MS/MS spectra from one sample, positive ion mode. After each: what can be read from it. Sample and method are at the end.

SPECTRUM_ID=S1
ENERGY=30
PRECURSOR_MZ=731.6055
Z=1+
mz=86.0963 y=7 annotation=C5H12N+
mz=124.9997 y=3
mz=184.0729 y=100 annotation=C5H15NO4P+
//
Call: sphingomyelin; SM 36:1;O2; C41H83N2O6P; [M+H]+. tR 20.0 min.

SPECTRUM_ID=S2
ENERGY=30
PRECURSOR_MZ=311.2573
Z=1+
mz=55.0542 y=24 annotation=C4H7+
mz=57.0335 y=25 annotation=C3H5O+
mz=57.0699 y=13 annotation=C4H9+
mz=67.0541 y=25 annotation=C5H7+
mz=69.0699 y=58 annotation=C5H9+
mz=79.0539 y=10 annotation=C6H7+
mz=81.0696 y=33 annotation=C6H9+
mz=83.0855 y=47 annotation=C6H11+
mz=85.1011 y=9 annotation=C6H13+
mz=92.0079 y=12
mz=93.0696 y=22 annotation=C7H9+
mz=95.0856 y=36 annotation=C7H11+
mz=97.1010 y=34 annotation=C7H13+
mz=107.0851 y=12 annotation=C8H11+
mz=109.1007 y=19 annotation=C8H13+
mz=111.1161 y=8 annotation=C8H15+
mz=121.1010 y=29 annotation=C9H13+
mz=125.0953 y=8 annotation=C8H13O+
mz=135.1167 y=34 annotation=C10H15+
mz=137.1315 y=9 annotation=C10H17+
mz=149.1325 y=15 annotation=C11H17+
mz=311.2576 y=100 annotation=C19H35O3+ (precursor)
//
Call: Composition C19H35O3+; not identified further. Class: Glycerolipids. Possibly formed in the source. tR 20.0 min.

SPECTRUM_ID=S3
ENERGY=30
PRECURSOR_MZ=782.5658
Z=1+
mz=57.0700 y=4 annotation=C4H9+
mz=67.0540 y=3
mz=69.0698 y=3
mz=71.0854 y=5 annotation=C5H11+
mz=81.0698 y=5 annotation=C6H9+
mz=83.0855 y=3
mz=85.1011 y=3
mz=86.0962 y=30 annotation=C5H12N+
mz=92.0129 y=2
mz=95.0852 y=7 annotation=C7H11+
mz=97.1008 y=4
mz=109.1011 y=4
mz=121.1011 y=3
mz=123.1165 y=2
mz=146.9814 y=100 annotation=C2H5NaO4P+
mz=184.0726 y=10
mz=439.2175 y=3
mz=577.5206 y=17 annotation=C40H67NO+•
mz=599.4984 y=38 annotation=C37H68NaO4+
mz=723.4905 y=8 annotation=C39H73NaO8P+
mz=782.5692 y=4 annotation=C42H82NNaO8P+ (precursor)
//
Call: [M+Na]+ of PC 34:1, C42H82NO8P. tR 20.1 min.

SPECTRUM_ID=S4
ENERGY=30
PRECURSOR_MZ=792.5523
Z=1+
mz=57.0701 y=24 annotation=C4H9+
mz=67.0541 y=20 annotation=C5H7+
mz=69.0697 y=10 annotation=C5H9+
mz=71.0853 y=27 annotation=C5H11+
mz=79.0540 y=16 annotation=C6H7+
mz=81.0697 y=23 annotation=C6H9+
mz=85.1011 y=11 annotation=C6H13+
mz=91.0540 y=29 annotation=C7H7+
mz=92.0109 y=11
mz=93.0695 y=18 annotation=C7H9+
mz=95.0856 y=29 annotation=C7H11+
mz=97.1010 y=14 annotation=C7H13+
mz=105.0695 y=19 annotation=C8H9+
mz=107.0851 y=9 annotation=C8H11+
mz=109.1010 y=15 annotation=C8H13+
mz=117.0694 y=14 annotation=C9H9+
mz=119.0855 y=15 annotation=C9H11+
mz=131.0850 y=15 annotation=C10H11+
mz=145.1012 y=9 annotation=C11H13+
mz=184.0737 y=14 annotation=C5H15NO4P+
mz=341.3023 y=10
mz=651.5334 y=100 annotation=C43H71O4+
//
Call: Composition C45H79NO8P+; not identified further. Class: Glycerophospholipids. tR 20.1 min.

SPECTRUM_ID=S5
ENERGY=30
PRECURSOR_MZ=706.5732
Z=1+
mz=86.0962 y=4 annotation=C5H12N+
mz=92.0071 y=2
mz=92.0120 y=5
mz=184.0728 y=100 annotation=C5H15NO4P+
mz=184.0967 y=2
mz=632.8278 y=2
//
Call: Level 3: PC O-31:0 | C39H80NO7P | [M+H]+. tR 20.1 min.

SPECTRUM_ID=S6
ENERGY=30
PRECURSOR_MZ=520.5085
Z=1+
mz=74.0963 y=2
mz=82.0651 y=2
mz=252.2687 y=11 annotation=C17H34N+
mz=264.2673 y=100 annotation=C18H34N+
mz=282.2788 y=12 annotation=C18H36NO+
//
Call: Head-group and chain ions give ceramide: Cer 18:1;O2/16:0, C34H67NO3, [M+H-H2O]+. tR 20.2 min.

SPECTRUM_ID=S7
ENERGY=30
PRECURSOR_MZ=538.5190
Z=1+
mz=252.2675 y=11 annotation=C17H34N+
mz=264.2673 y=100 annotation=C18H34N+
mz=282.2787 y=12 annotation=C18H36NO+
//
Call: Lipid: Cer 18:1;O2/16:0 (C34H67NO3, [M+H]+). tR 20.2 min.

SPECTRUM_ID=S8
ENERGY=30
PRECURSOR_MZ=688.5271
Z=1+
mz=55.0544 y=7 annotation=C4H7+
mz=67.0541 y=11 annotation=C5H7+
mz=69.0698 y=12 annotation=C5H9+
mz=81.0696 y=15 annotation=C6H9+
mz=83.0853 y=9 annotation=C6H11+
mz=91.0573 y=5
mz=93.0695 y=7 annotation=C7H9+
mz=95.0857 y=10 annotation=C7H11+
mz=97.1010 y=11 annotation=C7H13+
mz=107.0856 y=4 annotation=C8H11+
mz=109.1010 y=4 annotation=C8H13+
mz=121.1011 y=12 annotation=C9H13+
mz=123.1166 y=6 annotation=C9H15+
mz=125.0959 y=6 annotation=C8H13O+
mz=135.1167 y=10 annotation=C10H15+
mz=261.2610 y=5
mz=280.2988 y=10 annotation=C19H38N+
mz=308.1661 y=4
mz=311.2568 y=100 annotation=C19H35O3+
mz=325.2742 y=6
mz=363.0204 y=5
mz=378.2759 y=20 annotation=C19H41NO4P+
//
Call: Composition C38H75NO7P+; not identified further. Class: Glycerophospholipids. tR 20.2 min.

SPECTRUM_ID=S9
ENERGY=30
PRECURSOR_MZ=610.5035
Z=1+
mz=57.0334 y=21 annotation=C3H5O+
mz=58.9155 y=12
mz=67.0540 y=17 annotation=C5H7+
mz=69.0698 y=18 annotation=C5H9+
mz=74.0961 y=15
mz=81.0696 y=25 annotation=C6H9+
mz=83.0854 y=28 annotation=C6H11+
mz=88.1116 y=55
mz=92.0108 y=15
mz=95.0854 y=35 annotation=C7H11+
mz=102.1277 y=22
mz=109.1010 y=19 annotation=C8H13+
mz=121.1006 y=31 annotation=C9H13+
mz=135.1168 y=26 annotation=C10H15+
mz=237.2210 y=16 annotation=C16H29O+
mz=280.1771 y=16
mz=339.2539 y=85
mz=367.2845 y=100 annotation=C22H39O4+
mz=519.4391 y=39 annotation=C33H59O4+
mz=558.5020 y=17
//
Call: Composition C36H68NO6+; not identified further. Class: Glycerolipids. tR 20.2 min.

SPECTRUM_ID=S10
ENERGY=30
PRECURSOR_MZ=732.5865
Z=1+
mz=86.0963 y=7 annotation=C5H12N+
mz=92.0107 y=2
mz=124.9998 y=3
mz=184.0729 y=100 annotation=C5H15NO4P+
mz=185.0763 y=4
//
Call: [M+H]+ of PC O-33:1, C41H82NO7P (rule-based lipid annotation). tR 20.2 min.

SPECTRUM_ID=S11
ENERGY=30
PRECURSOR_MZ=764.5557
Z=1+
mz=60.0808 y=5 annotation=C3H10N+
mz=67.0541 y=11 annotation=C5H7+
mz=69.0698 y=4
mz=79.0539 y=8 annotation=C6H7+
mz=81.0696 y=12 annotation=C6H9+
mz=83.0853 y=4
mz=91.0541 y=6 annotation=C7H7+
mz=92.0118 y=6
mz=93.0695 y=10 annotation=C7H9+
mz=95.0854 y=9 annotation=C7H11+
mz=102.1276 y=100 annotation=C6H16N+
mz=105.0696 y=6 annotation=C8H9+
mz=107.0852 y=4 annotation=C8H11+
mz=119.0853 y=4 annotation=C9H11+
mz=121.1012 y=5 annotation=C9H13+
mz=131.0848 y=4
mz=133.1011 y=4 annotation=C10H13+
mz=135.1163 y=4
mz=280.2980 y=9
mz=293.2838 y=4
mz=378.2755 y=12
mz=387.2876 y=41 annotation=C25H39O3+
//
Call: Composition C42H80NNaO7P+; not identified further. This ion alone may not settle the call. tR 20.2 min.

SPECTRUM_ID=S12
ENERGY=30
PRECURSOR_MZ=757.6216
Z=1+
mz=86.0962 y=6 annotation=C5H12N+
mz=124.9996 y=3
mz=184.0728 y=100 annotation=C5H15NO4P+
//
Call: Fragments are those of a sphingomyelin. Mass fits SM 38:2;O2, C43H85N2O6P, as [M+H]+. Sum composition; the individual chains are not resolved. tR 20.2 min.

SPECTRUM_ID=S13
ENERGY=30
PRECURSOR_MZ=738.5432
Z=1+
mz=67.0542 y=44 annotation=C5H7+
mz=69.0698 y=25 annotation=C5H9+
mz=79.0539 y=31 annotation=C6H7+
mz=81.0695 y=39 annotation=C6H9+
mz=83.0853 y=15 annotation=C6H11+
mz=91.0541 y=39 annotation=C7H7+
mz=93.0695 y=43 annotation=C7H9+
mz=95.0853 y=51 annotation=C7H11+
mz=97.0646 y=17 annotation=C6H9O+
mz=105.0697 y=30 annotation=C8H9+
mz=107.0855 y=29 annotation=C8H11+
mz=109.1012 y=16 annotation=C8H13+
mz=119.0855 y=40 annotation=C9H11+
mz=121.1011 y=25 annotation=C9H13+
mz=129.0547 y=25 annotation=C6H9O3+
mz=131.0856 y=19 annotation=C10H11+
mz=133.1010 y=31 annotation=C10H13+
mz=135.1169 y=16 annotation=C10H15+
mz=203.1788 y=36 annotation=C15H23+
mz=280.2983 y=50 annotation=C19H38N+
mz=361.2733 y=100 annotation=C23H37O3+
mz=378.2754 y=58 annotation=C19H41NO4P+
//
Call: Composition C42H77NO7P+; not identified further. Class: Glycerophospholipids. tR 20.2 min.

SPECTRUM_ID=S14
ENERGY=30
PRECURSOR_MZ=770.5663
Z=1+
mz=57.0699 y=4
mz=71.0853 y=5 annotation=C5H11+
mz=81.0696 y=7 annotation=C6H9+
mz=83.0852 y=4
mz=85.1011 y=6 annotation=C6H13+
mz=86.0962 y=30 annotation=C5H12N+
mz=92.0113 y=5 annotation=C3H3NNaO+
mz=95.0853 y=9 annotation=C7H11+
mz=97.1011 y=2
mz=109.1010 y=6 annotation=C8H13+
mz=123.1161 y=2
mz=146.9814 y=100 annotation=C2H5NaO4P+
mz=184.0729 y=43
mz=185.0764 y=3
mz=308.0984 y=2
mz=489.2559 y=2
mz=565.5148 y=21 annotation=C34H70NaO4+
mz=587.5001 y=33 annotation=C36H68NaO4+
mz=711.4930 y=10 annotation=C38H73NaO8P+
mz=770.5575 y=3 annotation=C41H82NNaO8P+ (precursor)
//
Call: C41H82NNaO8P+; most likely C41H82NO8P as [M+Na]+. No structure assigned. Class: Glycerophospholipids. tR 20.2 min.

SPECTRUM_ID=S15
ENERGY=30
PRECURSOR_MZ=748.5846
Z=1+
mz=86.0963 y=6 annotation=C5H12N+
mz=124.9996 y=3
mz=184.0729 y=100 annotation=C5H15NO4P+
//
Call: C41H83NO8P+; most likely C41H82NO8P as [M+H]+. No structure assigned. Class: Glycerophospholipids. tR 20.3 min.

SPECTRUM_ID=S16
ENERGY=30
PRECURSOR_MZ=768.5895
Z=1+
mz=86.0963 y=7 annotation=C5H12N+
mz=124.9998 y=4
mz=184.0729 y=100 annotation=C5H15NO4P+
mz=341.3027 y=4
mz=627.5251 y=2
//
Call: Lipid: PC O-36:4 (C44H82NO7P, [M+H]+). tR 20.3 min.

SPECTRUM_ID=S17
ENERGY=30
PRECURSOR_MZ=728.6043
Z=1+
mz=92.0111 y=11
mz=252.2687 y=12 annotation=C17H34N+
mz=264.2674 y=100 annotation=C18H34N+
mz=264.2946 y=5
mz=282.2788 y=7 annotation=C18H36NO+
mz=344.3512 y=3
//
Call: Head-group and chain ions give hexosylceramide: HexCer 18:1;O2/18:0, C42H81NO8, [M+H]+. tR 20.3 min.

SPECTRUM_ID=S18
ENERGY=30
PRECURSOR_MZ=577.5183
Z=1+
mz=55.0541 y=36 annotation=C4H7+
mz=57.0699 y=100 annotation=C4H9+
mz=67.0542 y=66 annotation=C5H7+
mz=69.0696 y=99 annotation=C5H9+
mz=71.0853 y=79 annotation=C5H11+
mz=75.8720 y=37
mz=81.0699 y=64 annotation=C6H9+
mz=83.0853 y=59 annotation=C6H11+
mz=85.1007 y=76 annotation=C6H13+
mz=92.0104 y=44
mz=95.0853 y=92 annotation=C7H11+
mz=97.1008 y=65 annotation=C7H13+
mz=109.1001 y=45 annotation=C8H13+
mz=121.1016 y=52 annotation=C9H13+
mz=130.9036 y=41
mz=135.1167 y=53 annotation=C10H15+
mz=200.0632 y=41
mz=577.5143 y=94 annotation=C37H69O4+ (precursor)
//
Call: Composition C37H69O4+; not identified further. Class: Glycerolipids. tR 20.3 min.

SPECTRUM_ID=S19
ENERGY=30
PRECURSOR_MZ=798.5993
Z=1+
mz=86.0963 y=8 annotation=C5H12N+
mz=124.9997 y=3
mz=184.0729 y=100 annotation=C5H15NO4P+
//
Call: Composition C45H85NO8P+; not identified further. Class: Glycerophospholipids. tR 20.3 min.

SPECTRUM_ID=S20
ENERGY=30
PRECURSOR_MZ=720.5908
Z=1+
mz=57.0699 y=3
mz=69.0698 y=2
mz=71.0856 y=2
mz=81.0696 y=3
mz=85.1014 y=2
mz=86.0960 y=6 annotation=C5H12N+
mz=92.0122 y=4
mz=121.1005 y=2
mz=124.9997 y=2
mz=184.0729 y=100 annotation=C5H15NO4P+
mz=578.5203 y=2
mz=579.5260 y=16
//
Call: ether phosphatidylcholine; PC O-32:0; C40H82NO7P; [M+H]+. tR 20.4 min.

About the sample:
Source: Mus musculus
Acquired on: Thermo Q Exactive Orbitrap
Treatment: branched-chain fatty acid mix (iso-FA 16:0, iso-FA 17:0, anteiso-FA 17:0)
Strain: 3T3-L1
Time: 96 h
Dose: 100 uM
Material: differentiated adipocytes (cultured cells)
Genotype: wild type
Project: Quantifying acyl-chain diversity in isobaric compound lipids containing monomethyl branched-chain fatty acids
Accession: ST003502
